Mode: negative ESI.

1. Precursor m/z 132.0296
88.0401,999(C3H6NO2- (CO2 lost))  132.0296,959(C4H6NO4- precursor)  115.0032,416(C4H3O4- (NH3 lost))  87.0448,264  71.0136,146(C3H3O2- (CH3NO2 lost))  114.0192,115(C4H4NO3- (H2O lost))  73.0292,103(C3H5O2- (CHNO2 lost))  113.0353,43
59.0136,42(C2H3O2- (C2H3NO2 lost))  89.0241,39  113.0242,24  70.0298,23  72.0088,23  89.0431,22
-> Ion formula C4H6NO4-; adduct and structure open. RT 40 s. Energy setting: 30.

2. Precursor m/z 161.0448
99.0447,999(C5H7O2- (CH2O3 lost))  117.0552,657(C5H9O3- (CO2 lost))  57.0343,341(C3H5O-)  161.0453,281(C6H9O5- precursor)  71.0499,251(C4H7O- (C2H2O4 lost))  59.0136,239(C2H3O2-)  101.0240,183(C4H5O3- (C2H4O2 lost))  115.0760,69
44.9981,42(CHO2-)  85.0292,42(C4H5O2- (C2H4O3 lost))  89.0241,38  73.0292,35  100.0480,31  87.0084,28  143.0346,25  71.0137,25
-> Ion formula C6H9O5-; adduct and structure open. Likely class: Fatty Acyls. Possibly formed in the source. RT 39 s. Energy setting: 30.

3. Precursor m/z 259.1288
215.1035,999(C9H15N2O4- (C2H4O lost))  130.0868,911(C6H12NO2-)  259.1278,901(C11H19N2O5- precursor)  129.1028,808(C6H13N2O-)  59.0136,619(C2H3O2-)  74.0245,565(C2H4NO2-)  241.1183,410(C11H17N2O4- (H2O lost))  128.0347,248(C5H6NO3-)
197.1287,239(C10H17N2O2- (CH2O3 lost))  171.1133,191(C8H15N2O2- (C3H4O3 lost))  167.0821,170(C8H11N2O2- (C3H8O3 lost))  115.0202,122  215.1380,106  171.1496,103(C9H19N2O- (C2O4 lost))  180.0662,101(C9H10NO3- (C2H9NO2 lost))  89.0241,94(C3H5O3-)
143.1182,93(C7H15N2O-)  137.0606,83(C8H9O2-)  187.0501,83  140.0711,82(C7H10NO2-)  58.0296,79(C2H4NO-)  119.0500,77(C8H7O-)
-> Ion formula C11H19N2O5-; adduct and structure open. Likely class: Carboxylic acids and derivatives. RT 40 s. Energy setting: 30.

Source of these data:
Organism or sample type: Medicago sativa (alfalfa silage)
Mass spectrometer: Thermo Orbitrap Exploris 120
Material: alfalfa silage
Method: negative mode
Treatment: no inoculation (water spray control)
Sample metadata: factor: No inoculation; sample source: CK Silage; chromatography: Reversed phase; Phenomenex Kinetex HILIC (50 x 2.1 mm, 2.6 μm)
Dataset: Silage-derived flavonoids reprogram rumen microbiota to improve milk fat synthesis via rumen-mammary gland axis
Repository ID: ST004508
